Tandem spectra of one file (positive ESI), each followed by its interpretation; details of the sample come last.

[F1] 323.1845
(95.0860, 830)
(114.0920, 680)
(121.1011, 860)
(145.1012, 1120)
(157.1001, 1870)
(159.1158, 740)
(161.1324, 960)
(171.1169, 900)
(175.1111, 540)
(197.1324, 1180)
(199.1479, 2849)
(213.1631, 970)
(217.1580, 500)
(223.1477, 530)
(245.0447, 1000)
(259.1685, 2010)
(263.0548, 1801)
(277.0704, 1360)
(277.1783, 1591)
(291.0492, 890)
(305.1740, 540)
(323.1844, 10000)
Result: Ion formula C18H27O5+; adduct and structure open. CE 27.5.
Peaks: 95.0860 C7H11+ | 121.1011 C9H13+ | 145.1012 C11H13+ | 161.1324 C12H17+ | 171.1169 C13H15+ | 175.1111 C12H15O+ | 197.1324 C15H17+ | 199.1479 C15H19+ | 213.1631 C16H21+ | 217.1580 C15H21O+ | 223.1477 C17H19+ | 259.1685 C17H23O2+ (CH2O2 + H2O lost) | 305.1740 C18H25O4+ (H2O lost) | 323.1844 precursor

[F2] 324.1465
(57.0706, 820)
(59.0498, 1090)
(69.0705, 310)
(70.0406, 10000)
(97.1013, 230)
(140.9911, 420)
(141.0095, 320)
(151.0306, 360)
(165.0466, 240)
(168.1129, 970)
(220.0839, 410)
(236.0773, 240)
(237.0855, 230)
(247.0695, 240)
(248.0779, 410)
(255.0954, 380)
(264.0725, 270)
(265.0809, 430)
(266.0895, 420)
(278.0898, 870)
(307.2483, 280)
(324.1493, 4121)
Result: Ion C16H23ClN3O2+, likely [M+H]+ of C16H22ClN3O2; structure open. CE 27.5.
Candidates for C16H22ClN3O2 [M+H]+, with the chance of each: CCCCC(O)(Cn1cncn1)C(C)(O)c1ccc(Cl)cc1 (9%) | CC(C)(C)C(O)(CC(O)c1ccc(Cl)cc1)Cn1cncn1 (7%) | CC(C)(CO)C(O)(CCc1ccc(Cl)cc1)Cn1cncn1 (4%) | something else (80%)
Peaks: 57.0706 C4H9+ | 59.0498 C3H7O+ | 168.1129 C8H14N3O+ | 324.1493 precursor

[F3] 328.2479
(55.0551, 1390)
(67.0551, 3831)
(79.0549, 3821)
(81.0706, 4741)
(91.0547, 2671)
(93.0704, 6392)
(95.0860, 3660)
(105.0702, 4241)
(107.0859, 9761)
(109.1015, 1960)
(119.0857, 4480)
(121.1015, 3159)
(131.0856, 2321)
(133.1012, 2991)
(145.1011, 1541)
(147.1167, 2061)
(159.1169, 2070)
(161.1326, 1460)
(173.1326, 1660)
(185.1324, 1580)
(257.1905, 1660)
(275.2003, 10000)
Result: Ion C18H34NO4+, likely [M+NH4]+ of C18H30O4; structure open. CE 27.5.
Peaks: 55.0551 C4H7+ | 67.0551 C5H7+ | 79.0549 C6H7+ | 81.0706 C6H9+ | 91.0547 C7H7+ | 93.0704 C7H9+ | 95.0860 C7H11+ | 105.0702 C8H9+ | 107.0859 C8H11+ | 109.1015 C8H13+ | 119.0857 C9H11+ | 121.1015 C9H13+ | 131.0856 C10H11+ | 133.1012 C10H13+ | 145.1011 C11H13+ | 147.1167 C11H15+ | 159.1169 C12H15+ | 161.1326 C12H17+ | 173.1326 C13H17+ | 257.1905 C18H25O+ (H9NO3 lost) | 275.2003 C18H27O2+ (2 H2O + NH3 lost)

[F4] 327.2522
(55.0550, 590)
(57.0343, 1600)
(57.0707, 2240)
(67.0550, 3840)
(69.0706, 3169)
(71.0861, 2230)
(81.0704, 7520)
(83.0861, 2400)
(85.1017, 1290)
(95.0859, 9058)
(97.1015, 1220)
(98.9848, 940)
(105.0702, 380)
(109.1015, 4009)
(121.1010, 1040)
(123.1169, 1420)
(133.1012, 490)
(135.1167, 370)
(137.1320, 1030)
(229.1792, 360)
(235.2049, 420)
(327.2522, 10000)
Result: Ion formula C19H35O4+; adduct and structure open. CE 27.5.
Peaks: 55.0550 C4H7+ | 57.0343 C3H5O+ | 57.0707 C4H9+ | 67.0550 C5H7+ | 69.0706 C5H9+ | 71.0861 C5H11+ | 81.0704 C6H9+ | 83.0861 C6H11+ | 85.1017 C6H13+ | 95.0859 C7H11+ | 97.1015 C7H13+ | 105.0702 C8H9+ | 109.1015 C8H13+ | 121.1010 C9H13+ | 123.1169 C9H15+ | 133.1012 C10H13+ | 135.1167 C10H15+ | 137.1320 C10H17+ | 235.2049 C16H27O+ (C3H8O3 lost) | 327.2522 precursor

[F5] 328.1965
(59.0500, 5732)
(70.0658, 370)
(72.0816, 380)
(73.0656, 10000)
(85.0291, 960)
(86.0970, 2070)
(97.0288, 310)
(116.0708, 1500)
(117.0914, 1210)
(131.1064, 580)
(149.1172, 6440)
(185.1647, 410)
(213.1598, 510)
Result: Ion formula C13H30NO8+; adduct and structure open. CE 27.5.
Peaks: 59.0500 C3H7O+ | 73.0656 C4H9O+ | 85.0291 C4H5O2+ | 117.0914 C6H13O2+ | 131.1064 C7H15O2+ | 149.1172 C7H17O3+

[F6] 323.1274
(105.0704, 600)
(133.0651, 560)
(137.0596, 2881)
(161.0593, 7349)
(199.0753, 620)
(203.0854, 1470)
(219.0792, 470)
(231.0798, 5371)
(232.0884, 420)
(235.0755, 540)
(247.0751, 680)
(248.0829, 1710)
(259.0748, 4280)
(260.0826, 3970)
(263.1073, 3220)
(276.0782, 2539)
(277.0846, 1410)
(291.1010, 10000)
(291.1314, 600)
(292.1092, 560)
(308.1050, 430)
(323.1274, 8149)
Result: Ion formula C20H19O4+; adduct and structure open. CE 27.5.
Peaks: 105.0704 C8H9+ | 133.0651 C9H9O+ | 137.0596 C8H9O2+ | 161.0593 C10H9O2+ | 199.0753 C13H11O2+ | 203.0854 C16H11+ | 231.0798 C17H11O+ (C3H8O3 lost) | 235.0755 C16H11O2+ (C4H8O2 lost) | 247.0751 C17H11O2+ (C3H8O2 lost) | 248.0829 C17H12O2+• | 259.0748 C18H11O2+ (C2H8O2 lost) | 260.0826 C18H12O2+• | 263.1073 C18H15O2+ (C2H4O2 lost) | 276.0782 C18H12O3+• | 291.1010 C19H15O3+ (CH4O lost) | 323.1274 precursor

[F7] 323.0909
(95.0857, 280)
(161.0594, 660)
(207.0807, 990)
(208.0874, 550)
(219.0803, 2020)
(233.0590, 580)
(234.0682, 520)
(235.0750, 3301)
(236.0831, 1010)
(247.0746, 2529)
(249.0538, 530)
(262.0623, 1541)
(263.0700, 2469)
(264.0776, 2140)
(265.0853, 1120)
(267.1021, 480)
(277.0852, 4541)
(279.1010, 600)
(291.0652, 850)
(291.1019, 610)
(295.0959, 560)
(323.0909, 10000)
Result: Ion formula C19H15O5+; adduct and structure open. CE 27.5.
Peaks: 161.0594 C10H9O2+ | 207.0807 C15H11O+ | 208.0874 C15H12O+• | 219.0803 C16H11O+ | 233.0590 C16H9O2+ (C3H6O3 lost) | 234.0682 C16H10O2+• | 235.0750 C16H11O2+ (C3H4O3 lost) | 236.0831 C16H12O2+• | 247.0746 C17H11O2+ (C2H4O3 lost) | 249.0538 C16H9O3+ (C3H6O2 lost) | 262.0623 C17H10O3+• | 263.0700 C17H11O3+ (C2H4O2 lost) | 264.0776 C17H12O3+• | 265.0853 C17H13O3+ (C2H2O2 lost) | 267.1021 C17H15O3+ (C2O2 lost) | 277.0852 C18H13O3+ (CH2O2 lost) | 279.1010 C18H15O3+ (CO2 lost) | 291.0652 C18H11O4+ (CH4O lost) | 295.0959 C18H15O4+ (CO lost) | 323.0909 precursor

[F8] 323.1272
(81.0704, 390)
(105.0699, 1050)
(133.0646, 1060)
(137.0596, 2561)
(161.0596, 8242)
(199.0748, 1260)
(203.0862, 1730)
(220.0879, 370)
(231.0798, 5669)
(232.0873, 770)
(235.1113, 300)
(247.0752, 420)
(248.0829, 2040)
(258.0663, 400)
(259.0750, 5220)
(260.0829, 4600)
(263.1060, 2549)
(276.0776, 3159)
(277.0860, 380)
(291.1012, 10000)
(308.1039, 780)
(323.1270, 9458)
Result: Ion formula C20H19O4+; adduct and structure open. CE 27.5.
Peaks: 105.0699 C8H9+ | 133.0646 C9H9O+ | 137.0596 C8H9O2+ | 161.0596 C10H9O2+ | 199.0748 C13H11O2+ | 203.0862 C16H11+ | 231.0798 C17H11O+ (C3H8O3 lost) | 247.0752 C17H11O2+ (C3H8O2 lost) | 248.0829 C17H12O2+• | 259.0750 C18H11O2+ (C2H8O2 lost) | 260.0829 C18H12O2+• | 263.1060 C18H15O2+ (C2H4O2 lost) | 276.0776 C18H12O3+• | 291.1012 C19H15O3+ (CH4O lost) | 323.1270 precursor

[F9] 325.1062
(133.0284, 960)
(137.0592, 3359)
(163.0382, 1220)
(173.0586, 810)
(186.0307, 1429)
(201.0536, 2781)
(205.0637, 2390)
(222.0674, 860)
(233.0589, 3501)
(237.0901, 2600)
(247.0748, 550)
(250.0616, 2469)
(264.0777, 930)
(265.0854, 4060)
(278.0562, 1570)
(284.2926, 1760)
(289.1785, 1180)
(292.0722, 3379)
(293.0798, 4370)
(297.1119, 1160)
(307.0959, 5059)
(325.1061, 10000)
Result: Ion formula C19H17O5+; adduct and structure open. CE 27.5.
Candidates, with the chance of each: COc1cc(-c2cc3cc(C=CC=O)cc(OC)c3o2)ccc1O as [M+H]+ (10%) | Decarboxylated 8,5'-diferulic acid, COc1cc(C=Cc2cc(C=CC(=O)O)cc(OC)c2O)ccc1O as [M+H-H2O]+ (5%) | something else (85%)
Peaks: 133.0284 C8H5O2+ | 137.0592 C8H9O2+ | 163.0382 C9H7O3+ | 186.0307 C11H6O3+• | 222.0674 C15H10O2+• | 233.0589 C16H9O2+ (C3H8O3 lost) | 247.0748 C17H11O2+ (C2H6O3 lost) | 250.0616 C16H10O3+• | 264.0777 C17H12O3+• | 265.0854 C17H13O3+ (C2H4O2 lost) | 292.0722 C18H12O4+• | 293.0798 C18H13O4+ (CH4O lost) | 297.1119 C18H17O4+ (CO lost) | 307.0959 C19H15O4+ (H2O lost) | 325.1061 precursor

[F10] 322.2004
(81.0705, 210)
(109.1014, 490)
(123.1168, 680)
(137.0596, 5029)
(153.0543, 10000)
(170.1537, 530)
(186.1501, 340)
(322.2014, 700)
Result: Ion formula probably C18H28NO4+. CE 27.5.
Peaks: 109.1014 C8H13+ | 123.1168 C9H15+ | 137.0596 C8H9O2+ | 153.0543 C8H9O3+ | 170.1537 C10H20NO+ | 322.2014 precursor

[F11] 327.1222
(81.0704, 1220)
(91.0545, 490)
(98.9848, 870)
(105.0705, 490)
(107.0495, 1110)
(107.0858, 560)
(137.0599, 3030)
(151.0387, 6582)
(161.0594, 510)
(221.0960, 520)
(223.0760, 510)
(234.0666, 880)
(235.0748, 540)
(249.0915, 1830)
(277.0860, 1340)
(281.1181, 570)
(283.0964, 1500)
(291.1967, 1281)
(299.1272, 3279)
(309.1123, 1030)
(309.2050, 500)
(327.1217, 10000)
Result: Ion formula C19H19O5+; adduct and structure open. CE 27.5.
Peaks: 81.0704 C6H9+ | 91.0545 C7H7+ | 105.0705 C8H9+ | 107.0495 C7H7O+ | 107.0858 C8H11+ | 137.0599 C8H9O2+ | 151.0387 C8H7O3+ | 161.0594 C10H9O2+ | 221.0960 C16H13O+ | 223.0760 C15H11O2+ | 235.0748 C16H11O2+ (C3H8O3 lost) | 249.0915 C17H13O2+ (C2H6O3 lost) | 277.0860 C18H13O3+ (CH6O2 lost) | 281.1181 C18H17O3+ (CH2O2 lost) | 283.0964 C17H15O4+ (C2H4O lost) | 299.1272 C18H19O4+ (CO lost) | 309.1123 C19H17O4+ (H2O lost) | 327.1217 precursor

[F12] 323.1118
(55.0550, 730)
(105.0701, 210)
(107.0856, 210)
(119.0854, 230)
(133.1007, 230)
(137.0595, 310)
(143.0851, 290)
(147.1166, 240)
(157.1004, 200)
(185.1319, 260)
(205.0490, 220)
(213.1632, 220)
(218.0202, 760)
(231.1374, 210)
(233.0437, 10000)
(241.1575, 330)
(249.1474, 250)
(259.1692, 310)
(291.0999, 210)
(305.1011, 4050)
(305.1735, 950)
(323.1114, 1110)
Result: Ion C16H19O7+, likely [M+H]+ of C16H18O7; structure open. CE 27.5.
Peaks: 55.0550 C4H7+ | 233.0437 C12H9O5+ (C4H10O2 lost) | 305.1011 C16H17O6+ (H2O lost) | 323.1114 precursor

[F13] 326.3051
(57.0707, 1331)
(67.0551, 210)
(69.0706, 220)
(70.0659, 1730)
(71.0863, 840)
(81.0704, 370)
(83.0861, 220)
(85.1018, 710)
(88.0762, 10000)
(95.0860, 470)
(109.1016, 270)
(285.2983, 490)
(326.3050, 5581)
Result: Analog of Palmitoylethanolamide (CCCCCCCCCCCCCCCC(=O)NCCO); mass difference +26.0157, +C2H2. (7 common, 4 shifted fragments) That gives C20H39NO2 ([M+H]+). Probably C2H2 more (two carbons and a double bond); the site is not known. CE 27.5.
Peaks: 57.0707 C4H9+ | 67.0551 C5H7+ | 69.0706 C5H9+ | 70.0659 C4H8N+ | 71.0863 C5H11+ | 81.0704 C6H9+ | 83.0861 C6H11+ | 85.1018 C6H13+ | 88.0762 C4H10NO+ | 95.0860 C7H11+ | 109.1016 C8H13+ | 326.3050 precursor

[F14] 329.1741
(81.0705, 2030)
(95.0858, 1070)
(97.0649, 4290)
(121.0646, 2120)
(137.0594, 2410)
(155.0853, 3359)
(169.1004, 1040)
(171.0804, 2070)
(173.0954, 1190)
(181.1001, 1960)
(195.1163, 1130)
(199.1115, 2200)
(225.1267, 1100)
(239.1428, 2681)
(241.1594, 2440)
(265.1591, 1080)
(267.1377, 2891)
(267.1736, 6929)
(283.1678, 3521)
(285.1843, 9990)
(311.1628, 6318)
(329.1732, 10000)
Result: Ion formula C20H25O4+; adduct and structure open. CE 27.5.
Peaks: 81.0705 C6H9+ | 95.0858 C7H11+ | 97.0649 C6H9O+ | 121.0646 C8H9O+ | 137.0594 C8H9O2+ | 155.0853 C12H11+ | 169.1004 C13H13+ | 171.0804 C12H11O+ | 173.0954 C12H13O+ | 195.1163 C15H15+ | 199.1115 C14H15O+ | 225.1267 C16H17O+ | 239.1428 C17H19O+ (C3H6O3 lost) | 241.1594 C17H21O+ (C3H4O3 lost) | 265.1591 C19H21O+ (CH2O2 + H2O lost) | 267.1377 C18H19O2+ (C2H6O2 lost) | 267.1736 C19H23O+ (CH2O3 lost) | 285.1843 C19H25O2+ (CO2 lost) | 329.1732 precursor

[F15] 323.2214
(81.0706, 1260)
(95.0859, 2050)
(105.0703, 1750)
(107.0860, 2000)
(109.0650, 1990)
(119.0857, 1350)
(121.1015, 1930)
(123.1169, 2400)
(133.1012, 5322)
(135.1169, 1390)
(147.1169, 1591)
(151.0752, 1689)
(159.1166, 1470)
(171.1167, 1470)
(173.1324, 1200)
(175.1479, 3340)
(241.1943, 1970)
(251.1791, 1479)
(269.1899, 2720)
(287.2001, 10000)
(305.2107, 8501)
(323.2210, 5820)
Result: Ion C19H31O4+, likely [M+H]+ of C19H30O4; structure open. CE 27.5.
Peaks: 81.0706 C6H9+ | 95.0859 C7H11+ | 105.0703 C8H9+ | 107.0860 C8H11+ | 109.0650 C7H9O+ | 119.0857 C9H11+ | 121.1015 C9H13+ | 123.1169 C9H15+ | 133.1012 C10H13+ | 135.1169 C10H15+ | 147.1169 C11H15+ | 151.0752 C9H11O2+ | 159.1166 C12H15+ | 171.1167 C13H15+ | 173.1324 C13H17+ | 175.1479 C13H19+ | 241.1943 C18H25+ (CH6O4 lost) | 251.1791 C19H23+ (H8O4 lost) | 269.1899 C19H25O+ (3 H2O lost) | 287.2001 C19H27O2+ (2 H2O lost) | 305.2107 C19H29O3+ (H2O lost) | 323.2210 precursor

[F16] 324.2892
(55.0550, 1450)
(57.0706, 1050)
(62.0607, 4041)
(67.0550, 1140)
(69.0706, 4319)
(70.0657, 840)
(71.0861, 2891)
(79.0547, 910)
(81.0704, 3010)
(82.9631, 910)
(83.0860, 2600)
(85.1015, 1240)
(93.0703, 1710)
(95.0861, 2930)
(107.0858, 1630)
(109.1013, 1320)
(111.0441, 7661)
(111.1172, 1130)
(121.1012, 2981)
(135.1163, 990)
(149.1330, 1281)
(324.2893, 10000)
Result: [M+H]+ of NAE 18:2, C20H37NO2 (rule-based lipid annotation). CE 27.5.
Peaks: 55.0550 C4H7+ | 57.0706 C4H9+ | 62.0607 C2H8NO+ | 67.0550 C5H7+ | 69.0706 C5H9+ | 70.0657 C4H8N+ | 71.0861 C5H11+ | 79.0547 C6H7+ | 81.0704 C6H9+ | 83.0860 C6H11+ | 85.1015 C6H13+ | 93.0703 C7H9+ | 95.0861 C7H11+ | 107.0858 C8H11+ | 109.1013 C8H13+ | 111.0441 C6H7O2+ | 111.1172 C8H15+ | 121.1012 C9H13+ | 135.1163 C10H15+ | 149.1330 C11H17+ | 324.2893 precursor

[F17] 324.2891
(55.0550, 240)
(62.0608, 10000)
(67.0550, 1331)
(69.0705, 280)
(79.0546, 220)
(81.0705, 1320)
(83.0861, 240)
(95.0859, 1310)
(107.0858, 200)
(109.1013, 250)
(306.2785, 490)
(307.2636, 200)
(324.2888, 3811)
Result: [M+H]+ of NAE 18:2, C20H37NO2. CE 27.5.
Peaks: 62.0608 C2H8NO+ | 67.0550 C5H7+ | 81.0705 C6H9+ | 95.0859 C7H11+ | 306.2785 C20H36NO+ (H2O lost) | 324.2888 precursor

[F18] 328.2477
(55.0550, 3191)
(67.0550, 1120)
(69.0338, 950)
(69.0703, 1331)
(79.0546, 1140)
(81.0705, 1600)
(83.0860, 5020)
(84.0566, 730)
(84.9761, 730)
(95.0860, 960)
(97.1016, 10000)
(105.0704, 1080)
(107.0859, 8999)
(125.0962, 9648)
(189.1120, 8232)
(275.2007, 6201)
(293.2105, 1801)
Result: Ion formula C18H34NO4+; adduct and structure open. CE 27.5.
Peaks: 55.0550 C4H7+ | 67.0550 C5H7+ | 69.0338 C4H5O+ | 69.0703 C5H9+ | 79.0546 C6H7+ | 81.0705 C6H9+ | 83.0860 C6H11+ | 95.0860 C7H11+ | 97.1016 C7H13+ | 105.0704 C8H9+ | 107.0859 C8H11+ | 125.0962 C8H13O+ | 189.1120 C9H17O4+ | 275.2007 C18H27O2+ (2 H2O + NH3 lost) | 293.2105 C18H29O3+ (H2O + NH3 lost)

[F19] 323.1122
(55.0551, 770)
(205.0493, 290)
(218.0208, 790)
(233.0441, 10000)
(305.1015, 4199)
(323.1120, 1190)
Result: Ion C16H19O7+, likely [M+H]+ of C16H18O7; structure open. CE 27.5.
Peaks: 55.0551 C4H7+ | 233.0441 C12H9O5+ (C4H10O2 lost) | 305.1015 C16H17O6+ (H2O lost) | 323.1120 precursor

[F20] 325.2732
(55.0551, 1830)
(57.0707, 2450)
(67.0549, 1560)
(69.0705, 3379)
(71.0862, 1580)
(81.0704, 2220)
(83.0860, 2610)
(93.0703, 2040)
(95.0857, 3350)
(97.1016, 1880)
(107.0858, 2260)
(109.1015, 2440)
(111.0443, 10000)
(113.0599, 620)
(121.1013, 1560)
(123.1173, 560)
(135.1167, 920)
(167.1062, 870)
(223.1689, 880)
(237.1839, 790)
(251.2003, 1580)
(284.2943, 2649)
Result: Ion C20H37O3+, likely [M+H]+ of C20H36O3; structure open. CE 27.5.
Peaks: 55.0551 C4H7+ | 57.0707 C4H9+ | 67.0549 C5H7+ | 69.0705 C5H9+ | 71.0862 C5H11+ | 81.0704 C6H9+ | 83.0860 C6H11+ | 93.0703 C7H9+ | 95.0857 C7H11+ | 97.1016 C7H13+ | 107.0858 C8H11+ | 109.1015 C8H13+ | 111.0443 C6H7O2+ | 113.0599 C6H9O2+ | 121.1013 C9H13+ | 123.1173 C9H15+ | 135.1167 C10H15+ | 167.1062 C10H15O2+ | 223.1689 C14H23O2+ | 251.2003 C16H27O2+ (C4H10O lost)

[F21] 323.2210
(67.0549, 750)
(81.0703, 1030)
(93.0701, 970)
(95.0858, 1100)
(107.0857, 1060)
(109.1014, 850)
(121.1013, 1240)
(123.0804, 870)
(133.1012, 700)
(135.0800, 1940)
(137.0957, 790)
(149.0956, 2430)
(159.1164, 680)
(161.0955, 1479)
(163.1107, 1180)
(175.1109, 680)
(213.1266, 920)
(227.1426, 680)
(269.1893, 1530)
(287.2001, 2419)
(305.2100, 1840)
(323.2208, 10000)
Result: Ion formula C19H31O4+; adduct and structure open. CE 27.5.
Peaks: 67.0549 C5H7+ | 81.0703 C6H9+ | 93.0701 C7H9+ | 95.0858 C7H11+ | 107.0857 C8H11+ | 109.1014 C8H13+ | 121.1013 C9H13+ | 123.0804 C8H11O+ | 133.1012 C10H13+ | 135.0800 C9H11O+ | 137.0957 C9H13O+ | 149.0956 C10H13O+ | 159.1164 C12H15+ | 161.0955 C11H13O+ | 175.1109 C12H15O+ | 227.1426 C16H19O+ (C3H12O3 lost) | 269.1893 C19H25O+ (3 H2O lost) | 287.2001 C19H27O2+ (2 H2O lost) | 323.2208 precursor

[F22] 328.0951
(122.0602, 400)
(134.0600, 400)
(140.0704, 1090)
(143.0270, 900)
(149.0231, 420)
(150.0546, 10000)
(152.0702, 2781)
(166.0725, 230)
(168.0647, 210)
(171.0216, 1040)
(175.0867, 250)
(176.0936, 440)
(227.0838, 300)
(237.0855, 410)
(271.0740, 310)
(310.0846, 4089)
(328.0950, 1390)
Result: Ion formula C13H18N3O5S+; adduct and structure open. CE 27.5.
Peaks: 122.0602 C7H8NO+ | 134.0600 C8H8NO+ | 140.0704 C7H10NO2+ | 143.0270 C5H7N2OS+ | 149.0231 C8H5O3+ | 150.0546 C8H8NO2+ | 152.0702 C8H10NO2+ | 171.0216 C6H7N2O2S+ | 310.0846 C13H16N3O4S+ (H2O lost) | 328.0950 precursor

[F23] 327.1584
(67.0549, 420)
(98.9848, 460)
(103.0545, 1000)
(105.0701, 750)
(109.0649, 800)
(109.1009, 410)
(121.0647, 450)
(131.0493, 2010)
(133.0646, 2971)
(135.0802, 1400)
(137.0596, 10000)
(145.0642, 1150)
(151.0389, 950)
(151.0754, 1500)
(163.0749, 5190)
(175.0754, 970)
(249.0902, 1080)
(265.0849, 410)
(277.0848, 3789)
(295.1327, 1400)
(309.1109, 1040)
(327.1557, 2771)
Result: Ion formula C20H23O4+; adduct and structure open. CE 27.5.
Candidates, with the chance of each: Secoisolariciresinol, COc1cc(CC(CO)C(CO)Cc2ccc(O)c(OC)c2)ccc1O as [M+H-2H2O]+ (30%) | COc1ccc2c(c1)CC(C1COc3ccc(OC)cc3C1)CO2 as [M+H]+ (3%) | something else (67%)
Peaks: 67.0549 C5H7+ | 103.0545 C8H7+ | 105.0701 C8H9+ | 109.0649 C7H9O+ | 109.1009 C8H13+ | 121.0647 C8H9O+ | 131.0493 C9H7O+ | 133.0646 C9H9O+ | 135.0802 C9H11O+ | 137.0596 C8H9O2+ | 145.0642 C10H9O+ | 151.0389 C8H7O3+ | 151.0754 C9H11O2+ | 163.0749 C10H11O2+ | 175.0754 C11H11O2+ | 249.0902 C17H13O2+ (C3H10O2 lost) | 295.1327 C19H19O3+ (CH4O lost) | 327.1557 precursor

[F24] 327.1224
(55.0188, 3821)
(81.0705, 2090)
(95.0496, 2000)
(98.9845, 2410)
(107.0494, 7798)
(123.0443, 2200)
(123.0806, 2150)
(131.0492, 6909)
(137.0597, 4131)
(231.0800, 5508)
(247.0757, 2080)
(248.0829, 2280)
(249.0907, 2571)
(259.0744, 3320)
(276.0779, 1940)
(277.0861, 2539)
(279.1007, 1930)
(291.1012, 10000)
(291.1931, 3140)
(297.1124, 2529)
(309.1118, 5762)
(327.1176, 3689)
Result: Ion formula C19H19O5+; adduct and structure open. CE 27.5.
Peaks: 55.0188 C3H3O+ | 81.0705 C6H9+ | 95.0496 C6H7O+ | 107.0494 C7H7O+ | 123.0443 C7H7O2+ | 123.0806 C8H11O+ | 131.0492 C9H7O+ | 137.0597 C8H9O2+ | 231.0800 C17H11O+ (C2H8O4 lost) | 247.0757 C17H11O2+ (C2H8O3 lost) | 248.0829 C17H12O2+• | 249.0907 C17H13O2+ (C2H6O3 lost) | 259.0744 C18H11O2+ (CH8O3 lost) | 276.0779 C18H12O3+• | 277.0861 C18H13O3+ (CH6O2 lost) | 279.1007 C18H15O3+ (CH4O2 lost) | 291.1012 C19H15O3+ (2 H2O lost) | 297.1124 C18H17O4+ (CH2O lost) | 309.1118 C19H17O4+ (H2O lost)

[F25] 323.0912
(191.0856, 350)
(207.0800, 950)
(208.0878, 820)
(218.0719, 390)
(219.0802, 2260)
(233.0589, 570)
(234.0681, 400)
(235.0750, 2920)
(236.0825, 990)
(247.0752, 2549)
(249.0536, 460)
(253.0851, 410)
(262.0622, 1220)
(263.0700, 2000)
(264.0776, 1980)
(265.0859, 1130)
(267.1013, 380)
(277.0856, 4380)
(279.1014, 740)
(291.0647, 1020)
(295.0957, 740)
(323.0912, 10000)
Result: Ion C19H15O5+, likely [M+H]+ of C19H14O5; structure open. CE 27.5.
Peaks: 191.0856 C15H11+ | 207.0800 C15H11O+ | 208.0878 C15H12O+• | 219.0802 C16H11O+ | 233.0589 C16H9O2+ (C3H6O3 lost) | 235.0750 C16H11O2+ (C3H4O3 lost) | 236.0825 C16H12O2+• | 247.0752 C17H11O2+ (C2H4O3 lost) | 253.0851 C16H13O3+ (C3H2O2 lost) | 262.0622 C17H10O3+• | 263.0700 C17H11O3+ (C2H4O2 lost) | 264.0776 C17H12O3+• | 265.0859 C17H13O3+ (C2H2O2 lost) | 267.1013 C17H15O3+ (C2O2 lost) | 277.0856 C18H13O3+ (CH2O2 lost) | 279.1014 C18H15O3+ (CO2 lost) | 291.0647 C18H11O4+ (CH4O lost) | 295.0957 C18H15O4+ (CO lost) | 323.0912 precursor

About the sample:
Source given for the study: Oryza sativa
MS platform: Q Exactive
Data set: Reference metabolome of Oryza sativa, several tissues, redundant spectra removed
